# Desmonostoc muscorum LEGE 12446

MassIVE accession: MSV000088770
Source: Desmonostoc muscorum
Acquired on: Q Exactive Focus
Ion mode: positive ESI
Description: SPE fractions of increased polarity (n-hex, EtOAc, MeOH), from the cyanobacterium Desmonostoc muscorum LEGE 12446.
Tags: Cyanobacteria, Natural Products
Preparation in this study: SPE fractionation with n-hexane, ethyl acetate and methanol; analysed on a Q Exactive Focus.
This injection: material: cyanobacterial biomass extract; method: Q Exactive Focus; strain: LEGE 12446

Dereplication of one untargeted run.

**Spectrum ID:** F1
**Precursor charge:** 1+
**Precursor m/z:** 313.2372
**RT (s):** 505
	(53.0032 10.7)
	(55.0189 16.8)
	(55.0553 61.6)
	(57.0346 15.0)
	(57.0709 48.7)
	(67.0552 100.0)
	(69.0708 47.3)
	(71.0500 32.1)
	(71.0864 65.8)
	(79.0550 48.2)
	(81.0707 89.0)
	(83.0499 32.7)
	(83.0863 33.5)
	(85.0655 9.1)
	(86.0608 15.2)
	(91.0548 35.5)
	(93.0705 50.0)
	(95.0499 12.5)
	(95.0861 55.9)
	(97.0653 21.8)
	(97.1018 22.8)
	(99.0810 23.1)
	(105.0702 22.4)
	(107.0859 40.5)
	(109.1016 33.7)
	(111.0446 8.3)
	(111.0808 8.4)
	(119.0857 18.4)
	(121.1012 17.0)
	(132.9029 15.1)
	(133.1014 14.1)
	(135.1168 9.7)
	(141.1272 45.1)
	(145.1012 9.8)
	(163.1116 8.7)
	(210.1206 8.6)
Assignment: Ion formula C18H33O4+; adduct and structure open.
Annotated peaks: 53.0032 C3HO+; 55.0189 C3H3O+; 55.0553 C4H7+; 57.0346 C3H5O+; 57.0709 C4H9+; 67.0552 C5H7+; 69.0708 C5H9+; 71.0500 C4H7O+; 71.0864 C5H11+; 79.0550 C6H7+; 81.0707 C6H9+; 83.0499 C5H7O+; 83.0863 C6H11+; 85.0655 C5H9O+; 91.0548 C7H7+; 93.0705 C7H9+; 95.0499 C6H7O+; 95.0861 C7H11+; 97.0653 C6H9O+; 97.1018 C7H13+; 99.0810 C6H11O+; 105.0702 C8H9+; 107.0859 C8H11+; 109.1016 C8H13+; 111.0446 C6H7O2+; 111.0808 C7H11O+; 119.0857 C9H11+; 121.1012 C9H13+; 133.1014 C10H13+; 135.1168 C10H15+; 141.1272 C9H17O+; 145.1012 C11H13+

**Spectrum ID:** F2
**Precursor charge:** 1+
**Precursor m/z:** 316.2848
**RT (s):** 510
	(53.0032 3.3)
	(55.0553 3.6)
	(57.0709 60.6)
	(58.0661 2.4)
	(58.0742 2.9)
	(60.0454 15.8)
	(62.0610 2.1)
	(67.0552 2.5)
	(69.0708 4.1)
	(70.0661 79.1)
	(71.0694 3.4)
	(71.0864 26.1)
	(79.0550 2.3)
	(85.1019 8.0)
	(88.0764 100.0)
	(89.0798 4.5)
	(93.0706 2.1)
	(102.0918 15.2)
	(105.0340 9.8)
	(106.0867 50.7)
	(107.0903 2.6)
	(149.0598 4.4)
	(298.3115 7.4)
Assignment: Ion formula C18H38NO3+; adduct and structure open.
Annotated peaks: 57.0709 C4H9+; 60.0454 C2H6NO+; 69.0708 C5H9+; 70.0661 C4H8N+; 71.0864 C5H11+; 85.1019 C6H13+; 88.0764 C4H10NO+; 102.0918 C5H12NO+; 106.0867 C4H12NO2+
Chance of each structure for C18H37NO3 [M+H]+: N,N-bis(2-hydroxyethyl)tetradecanamide, CCCCCCCCCCCCCC(=O)N(CCO)CCO, p=24%; something else, p=76%

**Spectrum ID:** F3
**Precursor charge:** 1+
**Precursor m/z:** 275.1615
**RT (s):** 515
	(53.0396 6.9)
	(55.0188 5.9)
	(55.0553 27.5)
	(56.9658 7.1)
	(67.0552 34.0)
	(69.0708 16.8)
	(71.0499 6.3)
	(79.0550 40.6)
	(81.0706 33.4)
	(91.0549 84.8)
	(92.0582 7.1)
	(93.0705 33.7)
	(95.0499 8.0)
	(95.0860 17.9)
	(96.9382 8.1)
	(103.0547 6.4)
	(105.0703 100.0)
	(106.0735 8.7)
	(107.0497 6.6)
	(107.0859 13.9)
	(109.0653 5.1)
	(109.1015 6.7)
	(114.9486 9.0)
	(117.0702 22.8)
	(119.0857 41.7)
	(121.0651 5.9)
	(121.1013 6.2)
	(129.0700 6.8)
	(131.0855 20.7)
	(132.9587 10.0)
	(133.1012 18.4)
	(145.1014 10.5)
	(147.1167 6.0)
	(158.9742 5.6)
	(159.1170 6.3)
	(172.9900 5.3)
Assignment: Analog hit: 8-hydroxy-4-(propan-2-ylidene)-10-oxatricyclo[7.2.1.01,5]dodecane-8-carboxylic acid | CC(C)=C1CCC23COC(C2)C(O)(C(=O)O)CCC13 | [M+Na]+ | delta -13.9793 | +H2 -O. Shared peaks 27, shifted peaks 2. Ion C15H24NaO3+, neutral C15H24O3. The link is tentative.
Annotated peaks: 55.0188 C3H3O+; 55.0553 C4H7+; 67.0552 C5H7+; 69.0708 C5H9+; 79.0550 C6H7+; 81.0706 C6H9+; 91.0549 C7H7+; 93.0705 C7H9+; 95.0499 C6H7O+; 95.0860 C7H11+; 105.0703 C8H9+; 107.0497 C7H7O+; 107.0859 C8H11+; 109.0653 C7H9O+; 109.1015 C8H13+; 117.0702 C9H9+; 119.0857 C9H11+; 121.0651 C8H9O+; 121.1013 C9H13+; 129.0700 C10H9+; 131.0855 C10H11+; 133.1012 C10H13+; 145.1014 C11H13+; 147.1167 C11H15+

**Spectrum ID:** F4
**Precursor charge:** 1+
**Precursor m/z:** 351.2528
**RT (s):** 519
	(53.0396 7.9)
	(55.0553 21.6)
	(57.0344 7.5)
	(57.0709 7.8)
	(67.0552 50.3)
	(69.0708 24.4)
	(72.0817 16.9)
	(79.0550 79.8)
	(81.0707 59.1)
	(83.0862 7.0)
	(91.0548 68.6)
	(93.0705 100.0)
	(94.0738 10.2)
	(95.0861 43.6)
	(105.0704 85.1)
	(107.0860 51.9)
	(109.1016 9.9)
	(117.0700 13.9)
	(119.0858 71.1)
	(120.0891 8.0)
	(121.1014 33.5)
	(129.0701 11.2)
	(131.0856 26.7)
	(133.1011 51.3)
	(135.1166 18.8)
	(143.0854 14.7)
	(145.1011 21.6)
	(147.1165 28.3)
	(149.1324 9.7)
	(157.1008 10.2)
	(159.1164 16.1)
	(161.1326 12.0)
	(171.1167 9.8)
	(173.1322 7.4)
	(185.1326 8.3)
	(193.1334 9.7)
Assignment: Ion formula C21H35O4+; adduct and structure open.
Annotated peaks: 53.0396 C4H5+; 55.0553 C4H7+; 57.0344 C3H5O+; 57.0709 C4H9+; 67.0552 C5H7+; 69.0708 C5H9+; 79.0550 C6H7+; 81.0707 C6H9+; 83.0862 C6H11+; 91.0548 C7H7+; 93.0705 C7H9+; 95.0861 C7H11+; 105.0704 C8H9+; 107.0860 C8H11+; 109.1016 C8H13+; 117.0700 C9H9+; 119.0858 C9H11+; 121.1014 C9H13+; 129.0701 C10H9+; 131.0856 C10H11+; 133.1011 C10H13+; 143.0854 C11H11+; 145.1011 C11H13+; 149.1324 C11H17+; 161.1326 C12H17+; 185.1326 C14H17+

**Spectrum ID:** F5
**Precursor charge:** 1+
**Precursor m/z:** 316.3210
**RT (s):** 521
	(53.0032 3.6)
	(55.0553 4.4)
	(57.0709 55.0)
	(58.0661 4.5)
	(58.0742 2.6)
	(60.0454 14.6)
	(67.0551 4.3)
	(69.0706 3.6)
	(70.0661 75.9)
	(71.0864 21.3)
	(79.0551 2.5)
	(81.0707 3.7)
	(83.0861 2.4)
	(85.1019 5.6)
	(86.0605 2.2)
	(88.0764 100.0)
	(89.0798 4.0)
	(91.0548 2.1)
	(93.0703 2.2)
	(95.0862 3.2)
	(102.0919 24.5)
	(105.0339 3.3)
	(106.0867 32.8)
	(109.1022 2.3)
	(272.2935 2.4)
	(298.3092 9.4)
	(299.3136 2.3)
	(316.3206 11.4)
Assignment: Ion formula C19H42NO2+; adduct and structure open.
Annotated peaks: 55.0553 C4H7+; 57.0709 C4H9+; 67.0551 C5H7+; 71.0864 C5H11+; 85.1019 C6H13+; 316.3206 C19H42NO2+ (precursor)

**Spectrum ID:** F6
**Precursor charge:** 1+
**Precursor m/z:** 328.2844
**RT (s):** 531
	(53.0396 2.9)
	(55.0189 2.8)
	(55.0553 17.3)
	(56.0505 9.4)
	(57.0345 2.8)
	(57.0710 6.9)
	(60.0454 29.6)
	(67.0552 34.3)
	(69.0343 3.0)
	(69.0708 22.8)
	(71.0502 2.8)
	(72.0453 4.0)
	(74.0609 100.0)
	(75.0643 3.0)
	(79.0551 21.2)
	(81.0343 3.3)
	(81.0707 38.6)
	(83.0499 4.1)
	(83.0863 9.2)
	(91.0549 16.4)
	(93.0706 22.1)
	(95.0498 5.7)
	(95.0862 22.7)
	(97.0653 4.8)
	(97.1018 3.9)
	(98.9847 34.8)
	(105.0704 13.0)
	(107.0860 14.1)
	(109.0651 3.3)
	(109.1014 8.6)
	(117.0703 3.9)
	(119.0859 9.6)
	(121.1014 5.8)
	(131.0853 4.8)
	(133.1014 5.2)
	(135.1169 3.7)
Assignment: Ion formula C19H38NO3+; adduct and structure open.
Annotated peaks: 55.0553 C4H7+; 56.0505 C3H6N+; 57.0710 C4H9+; 60.0454 C2H6NO+; 67.0552 C5H7+; 69.0708 C5H9+; 74.0609 C3H8NO+; 79.0551 C6H7+; 81.0707 C6H9+; 83.0499 C5H7O+; 83.0863 C6H11+; 91.0549 C7H7+; 93.0706 C7H9+; 95.0498 C6H7O+; 95.0862 C7H11+; 97.0653 C6H9O+; 105.0704 C8H9+; 107.0860 C8H11+; 109.1014 C8H13+; 119.0859 C9H11+; 121.1014 C9H13+; 133.1014 C10H13+

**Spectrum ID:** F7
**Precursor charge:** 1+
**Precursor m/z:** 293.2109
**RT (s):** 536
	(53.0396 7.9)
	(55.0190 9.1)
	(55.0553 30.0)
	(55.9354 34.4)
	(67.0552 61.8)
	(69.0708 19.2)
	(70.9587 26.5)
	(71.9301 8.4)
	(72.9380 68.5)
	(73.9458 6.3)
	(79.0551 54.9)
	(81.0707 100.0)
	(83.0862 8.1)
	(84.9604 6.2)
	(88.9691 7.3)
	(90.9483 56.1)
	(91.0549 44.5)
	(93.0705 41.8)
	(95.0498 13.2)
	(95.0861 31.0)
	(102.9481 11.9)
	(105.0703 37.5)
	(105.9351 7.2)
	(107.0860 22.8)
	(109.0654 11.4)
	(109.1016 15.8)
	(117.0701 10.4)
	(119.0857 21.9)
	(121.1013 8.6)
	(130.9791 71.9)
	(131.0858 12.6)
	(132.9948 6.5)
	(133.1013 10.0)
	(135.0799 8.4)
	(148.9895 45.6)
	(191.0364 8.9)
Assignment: Ion formula C18H29O3+; adduct and structure open.
Annotated peaks: 53.0396 C4H5+; 55.0190 C3H3O+; 55.0553 C4H7+; 67.0552 C5H7+; 69.0708 C5H9+; 79.0551 C6H7+; 81.0707 C6H9+; 83.0862 C6H11+; 91.0549 C7H7+; 93.0705 C7H9+; 95.0498 C6H7O+; 95.0861 C7H11+; 105.0703 C8H9+; 107.0860 C8H11+; 109.0654 C7H9O+; 109.1016 C8H13+; 117.0701 C9H9+; 119.0857 C9H11+; 121.1013 C9H13+; 131.0858 C10H11+; 133.1013 C10H13+

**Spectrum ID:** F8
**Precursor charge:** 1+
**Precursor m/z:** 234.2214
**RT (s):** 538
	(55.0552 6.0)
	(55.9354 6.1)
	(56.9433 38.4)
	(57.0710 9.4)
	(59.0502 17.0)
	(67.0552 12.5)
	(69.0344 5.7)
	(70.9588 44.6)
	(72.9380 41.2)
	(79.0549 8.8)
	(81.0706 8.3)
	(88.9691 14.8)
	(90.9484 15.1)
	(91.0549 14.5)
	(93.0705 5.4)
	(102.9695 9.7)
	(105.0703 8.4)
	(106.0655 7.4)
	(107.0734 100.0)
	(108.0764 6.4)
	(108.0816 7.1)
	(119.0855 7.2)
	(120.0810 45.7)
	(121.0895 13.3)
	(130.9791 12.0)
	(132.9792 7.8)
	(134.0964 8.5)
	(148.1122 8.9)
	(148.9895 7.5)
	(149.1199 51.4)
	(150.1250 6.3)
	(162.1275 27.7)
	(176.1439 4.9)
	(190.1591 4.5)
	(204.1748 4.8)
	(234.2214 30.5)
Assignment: Ion C16H28N+, likely [M+H]+ of C16H27N; structure open.
Annotated peaks: 55.0552 C4H7+; 57.0710 C4H9+; 67.0552 C5H7+; 79.0549 C6H7+; 81.0706 C6H9+; 91.0549 C7H7+; 93.0705 C7H9+; 105.0703 C8H9+; 106.0655 C7H8N+; 107.0734 C7H9N+•; 108.0816 C7H10N+; 119.0855 C9H11+; 120.0810 C8H10N+; 121.0895 C8H11N+•; 134.0964 C9H12N+; 148.1122 C10H14N+ loss of C6H14; 149.1199 C10H15N+•; 176.1439 C12H18N+ loss of C4H10; 234.2214 C16H28N+ (precursor)
